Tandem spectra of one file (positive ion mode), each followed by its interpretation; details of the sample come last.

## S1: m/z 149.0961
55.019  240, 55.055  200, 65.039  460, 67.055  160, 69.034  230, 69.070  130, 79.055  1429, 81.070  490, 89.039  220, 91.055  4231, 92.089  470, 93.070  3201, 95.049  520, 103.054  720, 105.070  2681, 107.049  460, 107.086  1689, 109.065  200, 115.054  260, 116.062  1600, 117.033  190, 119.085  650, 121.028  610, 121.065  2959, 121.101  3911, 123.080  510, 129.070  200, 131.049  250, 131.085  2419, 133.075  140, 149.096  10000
Composition C10H13O+; not identified further. Collision energy 27.5.
Assigned peaks: m/z 55.019 C3H3O+ (loss of C7H10) | m/z 55.055 C4H7+ (loss of C6H6O) | m/z 65.039 C5H5+ (loss of C5H8O) | m/z 69.034 C4H5O+ (loss of C6H8) | m/z 79.055 C6H7+ (loss of C4H6O) | m/z 81.070 C6H9+ (loss of C4H4O) | m/z 89.039 C7H5+ (loss of C3H8O) | m/z 91.055 C7H7+ (loss of C3H6O) | m/z 93.070 C7H9+ (loss of C3H4O) | m/z 95.049 C6H7O+ (loss of C4H6) | m/z 103.054 C8H7+ (loss of C2H6O) | m/z 105.070 C8H9+ (loss of C2H4O) | m/z 107.049 C7H7O+ (loss of C3H6) | m/z 107.086 C8H11+ (loss of C2H2O) | m/z 109.065 C7H9O+ (loss of C3H4) | m/z 115.054 C9H7+ (loss of CH6O) | m/z 116.062 C9H8+• | m/z 119.085 C9H11+ (loss of CH2O) | m/z 121.065 C8H9O+ (loss of C2H4) | m/z 121.101 C9H13+ (loss of CO) | m/z 123.080 C8H11O+ (loss of C2H2) | m/z 131.085 C10H11+ (loss of H2O) | m/z 149.096 C10H13O+ precursor

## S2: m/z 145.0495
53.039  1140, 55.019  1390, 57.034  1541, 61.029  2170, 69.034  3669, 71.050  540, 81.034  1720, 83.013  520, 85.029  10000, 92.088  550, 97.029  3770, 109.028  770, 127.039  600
Composition C6H9O4+; not identified further. Collision energy 27.5.
Assigned peaks: m/z 53.039 C4H5+ (loss of C2H4O4) | m/z 55.019 C3H3O+ (loss of C3H6O3) | m/z 57.034 C3H5O+ (loss of C3H4O3) | m/z 61.029 C2H5O2+ (loss of C4H4O2) | m/z 69.034 C4H5O+ (loss of C2H4O3) | m/z 71.050 C4H7O+ (loss of C2H2O3) | m/z 81.034 C5H5O+ (loss of CH2O2 + H2O) | m/z 83.013 C4H3O2+ (loss of C2H6O2) | m/z 85.029 C4H5O2+ (loss of C2H4O2) | m/z 97.029 C5H5O2+ (loss of CH4O2) | m/z 109.028 C6H5O2+ (loss of 2 H2O) | m/z 127.039 C6H7O3+ (loss of H2O)

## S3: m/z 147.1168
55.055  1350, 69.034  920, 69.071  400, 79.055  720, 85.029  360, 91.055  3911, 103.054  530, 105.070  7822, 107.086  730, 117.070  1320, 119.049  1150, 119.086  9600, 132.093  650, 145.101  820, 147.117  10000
Composition C11H15+; not identified further. Collision energy 27.5.
Assigned peaks: m/z 55.055 C4H7+ (loss of C7H8) | m/z 69.071 C5H9+ (loss of C6H6) | m/z 79.055 C6H7+ (loss of C5H8) | m/z 91.055 C7H7+ (loss of C4H8) | m/z 103.054 C8H7+ (loss of C3H8) | m/z 105.070 C8H9+ (loss of C3H6) | m/z 107.086 C8H11+ (loss of C3H4) | m/z 117.070 C9H9+ (loss of C2H6) | m/z 119.086 C9H11+ (loss of C2H4) | m/z 147.117 C11H15+ precursor

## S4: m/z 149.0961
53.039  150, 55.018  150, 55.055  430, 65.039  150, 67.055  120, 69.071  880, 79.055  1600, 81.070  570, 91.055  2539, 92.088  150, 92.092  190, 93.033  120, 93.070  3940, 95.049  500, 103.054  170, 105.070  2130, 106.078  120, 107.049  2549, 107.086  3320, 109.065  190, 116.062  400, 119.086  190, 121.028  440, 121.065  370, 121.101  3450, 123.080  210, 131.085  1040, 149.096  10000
Composition C10H13O+; not identified further. Collision energy 27.5.
Assigned peaks: m/z 55.055 C4H7+ (loss of C6H6O) | m/z 69.071 C5H9+ (loss of C5H4O) | m/z 79.055 C6H7+ (loss of C4H6O) | m/z 81.070 C6H9+ (loss of C4H4O) | m/z 91.055 C7H7+ (loss of C3H6O) | m/z 93.070 C7H9+ (loss of C3H4O) | m/z 95.049 C6H7O+ (loss of C4H6) | m/z 103.054 C8H7+ (loss of C2H6O) | m/z 105.070 C8H9+ (loss of C2H4O) | m/z 107.049 C7H7O+ (loss of C3H6) | m/z 107.086 C8H11+ (loss of C2H2O) | m/z 109.065 C7H9O+ (loss of C3H4) | m/z 116.062 C9H8+• | m/z 119.086 C9H11+ (loss of CH2O) | m/z 121.065 C8H9O+ (loss of C2H4) | m/z 121.101 C9H13+ (loss of CO) | m/z 123.080 C8H11O+ (loss of C2H2) | m/z 131.085 C10H11+ (loss of H2O) | m/z 149.096 C10H13O+ precursor

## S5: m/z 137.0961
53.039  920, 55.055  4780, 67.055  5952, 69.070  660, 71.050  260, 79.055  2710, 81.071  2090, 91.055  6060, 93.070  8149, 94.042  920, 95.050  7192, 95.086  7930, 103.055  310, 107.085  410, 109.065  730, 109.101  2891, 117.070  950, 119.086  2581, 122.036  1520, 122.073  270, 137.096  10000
Composition C9H13O+; not identified further. Collision energy 27.5.
Assigned peaks: m/z 53.039 C4H5+ (loss of C5H8O) | m/z 55.055 C4H7+ (loss of C5H6O) | m/z 67.055 C5H7+ (loss of C4H6O) | m/z 69.070 C5H9+ (loss of C4H4O) | m/z 79.055 C6H7+ (loss of C3H6O) | m/z 81.071 C6H9+ (loss of C3H4O) | m/z 91.055 C7H7+ (loss of C2H6O) | m/z 93.070 C7H9+ (loss of C2H4O) | m/z 94.042 C6H6O+• | m/z 95.050 C6H7O+ (loss of C3H6) | m/z 95.086 C7H11+ (loss of C2H2O) | m/z 107.085 C8H11+ (loss of CH2O) | m/z 109.065 C7H9O+ (loss of C2H4) | m/z 109.101 C8H13+ (loss of CO) | m/z 119.086 C9H11+ (loss of H2O) | m/z 137.096 C9H13O+ precursor

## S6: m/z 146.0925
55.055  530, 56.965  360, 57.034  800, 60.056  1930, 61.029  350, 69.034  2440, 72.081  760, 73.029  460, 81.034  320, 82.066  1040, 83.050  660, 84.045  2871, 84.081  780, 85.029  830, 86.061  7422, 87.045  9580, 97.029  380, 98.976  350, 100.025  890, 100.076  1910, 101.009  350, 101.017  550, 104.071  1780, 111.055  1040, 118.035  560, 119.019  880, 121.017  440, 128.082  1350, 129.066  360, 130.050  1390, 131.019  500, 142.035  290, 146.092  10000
Formula C5H11N3O2, ion [M+H]+. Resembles 4-guanidinobutanoic acid (N=C(N)NCCCC(=O)O) but not peak for peak; possibly an isomer. Compound class: Organic acids and derivatives > Carboxylic acids and derivatives. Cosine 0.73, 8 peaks. Collision energy 27.5.
Assigned peaks: m/z 69.034 C4H5O+ (loss of CH7N3O) | m/z 86.061 C4H8NO+ (loss of CH4N2O) | m/z 87.045 C4H7O2+ (loss of CH5N3) | m/z 104.071 C4H10NO2+ (loss of CH2N2) | m/z 111.055 C5H7N2O+ (loss of H2O + NH3) | m/z 128.082 C5H10N3O+ (loss of H2O) | m/z 129.066 C5H9N2O2+ (loss of NH3) | m/z 146.092 C5H12N3O2+ precursor

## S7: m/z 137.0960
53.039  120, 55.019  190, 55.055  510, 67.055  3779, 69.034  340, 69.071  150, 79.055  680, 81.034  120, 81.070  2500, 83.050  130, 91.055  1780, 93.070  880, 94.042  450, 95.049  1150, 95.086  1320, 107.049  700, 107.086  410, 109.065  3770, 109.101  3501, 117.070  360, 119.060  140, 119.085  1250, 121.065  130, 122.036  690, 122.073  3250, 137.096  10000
Ion C9H13O+, likely [M+H]+ of C9H12O; structure open. Collision energy 27.5.
Assigned peaks: m/z 55.019 C3H3O+ (loss of C6H10) | m/z 55.055 C4H7+ (loss of C5H6O) | m/z 67.055 C5H7+ (loss of C4H6O) | m/z 69.034 C4H5O+ (loss of C5H8) | m/z 79.055 C6H7+ (loss of C3H6O) | m/z 81.070 C6H9+ (loss of C3H4O) | m/z 91.055 C7H7+ (loss of C2H6O) | m/z 93.070 C7H9+ (loss of C2H4O) | m/z 94.042 C6H6O+• | m/z 95.049 C6H7O+ (loss of C3H6) | m/z 95.086 C7H11+ (loss of C2H2O) | m/z 107.049 C7H7O+ (loss of C2H6) | m/z 107.086 C8H11+ (loss of CH2O) | m/z 109.065 C7H9O+ (loss of C2H4) | m/z 109.101 C8H13+ (loss of CO) | m/z 119.085 C9H11+ (loss of H2O) | m/z 122.073 C8H10O+• | m/z 137.096 C9H13O+ precursor
Possible structures for C9H12O [M+H]+ (probability): 0.40 Mesitol, Cc1cc(C)c(O)c(C)c1 | 0.20 2,4,4-trimethylcyclohexa-2,5-dien-1-one, CC1=CC(C)(C)C=CC1=O | 0.06 2,3,6-Trimethylphenol, Cc1ccc(C)c(O)c1C | 0.05 3,4,5-trimethylphenol, Cc1cc(O)cc(C)c1C | 0.04 2,3,5-trimethylphenol, Cc1cc(C)c(C)c(O)c1 | 0.25 not listed

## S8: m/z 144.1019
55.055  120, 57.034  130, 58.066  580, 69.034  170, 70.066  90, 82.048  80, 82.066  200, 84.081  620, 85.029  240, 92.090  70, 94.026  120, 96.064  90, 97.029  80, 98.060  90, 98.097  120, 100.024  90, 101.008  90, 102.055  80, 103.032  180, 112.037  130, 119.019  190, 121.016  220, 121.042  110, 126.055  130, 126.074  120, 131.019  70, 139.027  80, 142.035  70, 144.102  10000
Composition C7H14NO2+; not identified further. Collision energy 27.5.
Assigned peaks: m/z 55.055 C4H7+ (loss of C3H7NO2) | m/z 57.034 C3H5O+ (loss of C4H9NO) | m/z 58.066 C3H8N+ (loss of C4H6O2) | m/z 69.034 C4H5O+ (loss of C3H9NO) | m/z 70.066 C4H8N+ (loss of C3H6O2) | m/z 82.066 C5H8N+ (loss of C2H6O2) | m/z 84.081 C5H10N+ (loss of C2H4O2) | m/z 85.029 C4H5O2+ (loss of C3H9N) | m/z 98.060 C5H8NO+ (loss of C2H6O) | m/z 98.097 C6H12N+ (loss of CH2O2) | m/z 102.055 C4H8NO2+ (loss of C3H6) | m/z 144.102 C7H14NO2+ precursor

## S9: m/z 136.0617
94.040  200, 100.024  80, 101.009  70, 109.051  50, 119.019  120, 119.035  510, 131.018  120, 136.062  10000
Composition C5H6N5+; not identified further. Likely class: Imidazopyrimidines. Collision energy 27.5.
Assigned peaks: m/z 94.040 C4H4N3+ (loss of CH2N2) | m/z 109.051 C4H5N4+ (loss of HCN) | m/z 119.035 C5H3N4+ (loss of NH3) | m/z 136.062 C5H6N5+ precursor

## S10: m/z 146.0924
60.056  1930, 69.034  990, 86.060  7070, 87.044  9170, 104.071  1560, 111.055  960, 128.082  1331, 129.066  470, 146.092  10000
Putatively 4-guanidinobutanoic acid (C5H11N3O2, [M+H]+): N=C(N)NCCCC(=O)O. Compound class: Organic acids and derivatives / Carboxylic acids and derivatives. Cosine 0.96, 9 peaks. Collision energy 27.5.
Assigned peaks: m/z 69.034 C4H5O+ (loss of CH7N3O) | m/z 86.060 C4H8NO+ (loss of CH4N2O) | m/z 87.044 C4H7O2+ (piece *CCCC(=O)O) | m/z 104.071 C4H10NO2+ (loss of CH2N2) | m/z 111.055 C5H7N2O+ (loss of H2O + NH3) | m/z 128.082 C5H10N3O+ (loss of H2O) | m/z 129.066 C5H9N2O2+ (loss of NH3) | m/z 146.092 C5H12N3O2+ precursor

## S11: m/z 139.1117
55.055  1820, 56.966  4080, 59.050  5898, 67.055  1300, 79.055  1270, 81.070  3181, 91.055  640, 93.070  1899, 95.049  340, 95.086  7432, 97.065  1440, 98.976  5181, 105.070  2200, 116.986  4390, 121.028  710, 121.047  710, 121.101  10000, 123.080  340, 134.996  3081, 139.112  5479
Ion C9H15O+, likely [M+H]+ of C9H14O; structure open. Collision energy 27.5.
Assigned peaks: m/z 55.055 C4H7+ (loss of C5H8O) | m/z 59.050 C3H7O+ (loss of C6H8) | m/z 67.055 C5H7+ (loss of C4H8O) | m/z 79.055 C6H7+ (loss of C3H8O) | m/z 81.070 C6H9+ (loss of C3H6O) | m/z 91.055 C7H7+ (loss of C2H8O) | m/z 93.070 C7H9+ (loss of C2H6O) | m/z 95.086 C7H11+ (loss of C2H4O) | m/z 97.065 C6H9O+ (loss of C3H6) | m/z 105.070 C8H9+ (loss of CH6O) | m/z 121.101 C9H13+ (loss of H2O) | m/z 139.112 C9H15O+ precursor

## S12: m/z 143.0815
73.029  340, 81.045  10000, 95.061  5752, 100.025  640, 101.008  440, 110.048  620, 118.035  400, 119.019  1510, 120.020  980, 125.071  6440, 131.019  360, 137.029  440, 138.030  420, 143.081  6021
Level 3: related to the [M+H]+ ion of Histidinol, NC(CO)Cc1cnc[nH]1, with +O -HN (+0.9840 Da). Likely C6H10N2O2, observed as [M+H]+. Likely change: NH replaced by O (such as amide to acid). The link is tentative. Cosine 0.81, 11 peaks. Collision energy 27.5.
Assigned peaks: m/z 81.045 C4H5N2+ (loss of C2H6O2) | m/z 95.061 C5H7N2+ (loss of CH4O2) | m/z 125.071 C6H9N2O+ (loss of H2O) | m/z 143.081 C6H11N2O2+ precursor

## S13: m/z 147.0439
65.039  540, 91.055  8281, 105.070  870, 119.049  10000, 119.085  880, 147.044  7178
Composition C9H7O2+; not identified further. Collision energy 27.5.
Assigned peaks: m/z 65.039 C5H5+ (loss of C4H2O2) | m/z 91.055 C7H7+ (loss of C2O2) | m/z 119.049 C8H7O+ (loss of CO) | m/z 147.044 C9H7O2+ precursor

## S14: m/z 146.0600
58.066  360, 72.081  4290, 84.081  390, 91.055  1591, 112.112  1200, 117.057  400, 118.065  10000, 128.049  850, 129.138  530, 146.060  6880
Composition C9H8NO+; not identified further. Collision energy 27.5.
Assigned peaks: m/z 91.055 C7H7+ (loss of C2HNO) | m/z 118.065 C8H8N+ (loss of CO) | m/z 128.049 C9H6N+ (loss of H2O) | m/z 146.060 C9H8NO+ precursor

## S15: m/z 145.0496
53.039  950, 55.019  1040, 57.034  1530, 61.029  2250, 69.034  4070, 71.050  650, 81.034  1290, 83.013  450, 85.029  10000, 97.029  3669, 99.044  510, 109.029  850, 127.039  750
Composition C6H9O4+; not identified further. Collision energy 27.5.
Assigned peaks: m/z 53.039 C4H5+ (loss of C2H4O4) | m/z 55.019 C3H3O+ (loss of C3H6O3) | m/z 57.034 C3H5O+ (loss of C3H4O3) | m/z 61.029 C2H5O2+ (loss of C4H4O2) | m/z 69.034 C4H5O+ (loss of C2H4O3) | m/z 71.050 C4H7O+ (loss of C2H2O3) | m/z 81.034 C5H5O+ (loss of CH2O2 + H2O) | m/z 83.013 C4H3O2+ (loss of C2H6O2) | m/z 85.029 C4H5O2+ (loss of C2H4O2) | m/z 97.029 C5H5O2+ (loss of CH4O2) | m/z 99.044 C5H7O2+ (loss of CH2O2) | m/z 109.029 C6H5O2+ (loss of 2 H2O) | m/z 127.039 C6H7O3+ (loss of H2O)

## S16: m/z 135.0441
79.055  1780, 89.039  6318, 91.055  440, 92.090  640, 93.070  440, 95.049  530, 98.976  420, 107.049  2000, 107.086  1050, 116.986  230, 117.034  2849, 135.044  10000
Ion C8H7O2+, likely [M+H]+ of C8H6O2; structure open. Collision energy 27.5.
Assigned peaks: m/z 79.055 C6H7+ (loss of C2O2) | m/z 89.039 C7H5+ (loss of CH2O2) | m/z 91.055 C7H7+ (loss of CO2) | m/z 107.049 C7H7O+ (loss of CO) | m/z 117.034 C8H5O+ (loss of H2O) | m/z 135.044 C8H7O2+ precursor
Possible structures for C8H6O2 [M+H]+ (probability): 0.05 Phthalide, O=C1OCc2ccccc21 | 0.05 cycloocta-2,5,7-triene-1,4-dione, O=c1ccccc(=O)cc1 | 0.04 4H-1-benzofuran-2-one, O=C1C=C2CC=CC=C2O1 | 0.03 Phthalaldehyde, O=Cc1ccccc1C=O | 0.83 not listed

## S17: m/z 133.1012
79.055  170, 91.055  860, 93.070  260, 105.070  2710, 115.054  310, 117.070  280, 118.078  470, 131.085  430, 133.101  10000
Composition C10H13+; not identified further. Likely class: Benzene and substituted derivatives. Collision energy 27.5.
Assigned peaks: m/z 79.055 C6H7+ (loss of C4H6) | m/z 91.055 C7H7+ (loss of C3H6) | m/z 93.070 C7H9+ (loss of C3H4) | m/z 105.070 C8H9+ (loss of C2H4) | m/z 117.070 C9H9+ (loss of CH4) | m/z 118.078 C9H10+• | m/z 133.101 C10H13+ precursor

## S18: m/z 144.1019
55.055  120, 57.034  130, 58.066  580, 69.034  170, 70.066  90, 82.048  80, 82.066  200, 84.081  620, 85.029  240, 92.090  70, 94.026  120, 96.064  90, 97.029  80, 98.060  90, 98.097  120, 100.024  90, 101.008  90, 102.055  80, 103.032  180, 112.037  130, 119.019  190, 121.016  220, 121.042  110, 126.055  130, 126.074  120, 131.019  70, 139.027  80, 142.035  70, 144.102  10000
Composition C7H14NO2+; not identified further. Collision energy 27.5.
Assigned peaks: m/z 55.055 C4H7+ (loss of C3H7NO2) | m/z 57.034 C3H5O+ (loss of C4H9NO) | m/z 58.066 C3H8N+ (loss of C4H6O2) | m/z 69.034 C4H5O+ (loss of C3H9NO) | m/z 70.066 C4H8N+ (loss of C3H6O2) | m/z 82.066 C5H8N+ (loss of C2H6O2) | m/z 84.081 C5H10N+ (loss of C2H4O2) | m/z 85.029 C4H5O2+ (loss of C3H9N) | m/z 98.060 C5H8NO+ (loss of C2H6O) | m/z 98.097 C6H12N+ (loss of CH2O2) | m/z 102.055 C4H8NO2+ (loss of C3H6) | m/z 144.102 C7H14NO2+ precursor

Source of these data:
Source given for the study: Prunus persica
Acquired on: Q Exactive
Study: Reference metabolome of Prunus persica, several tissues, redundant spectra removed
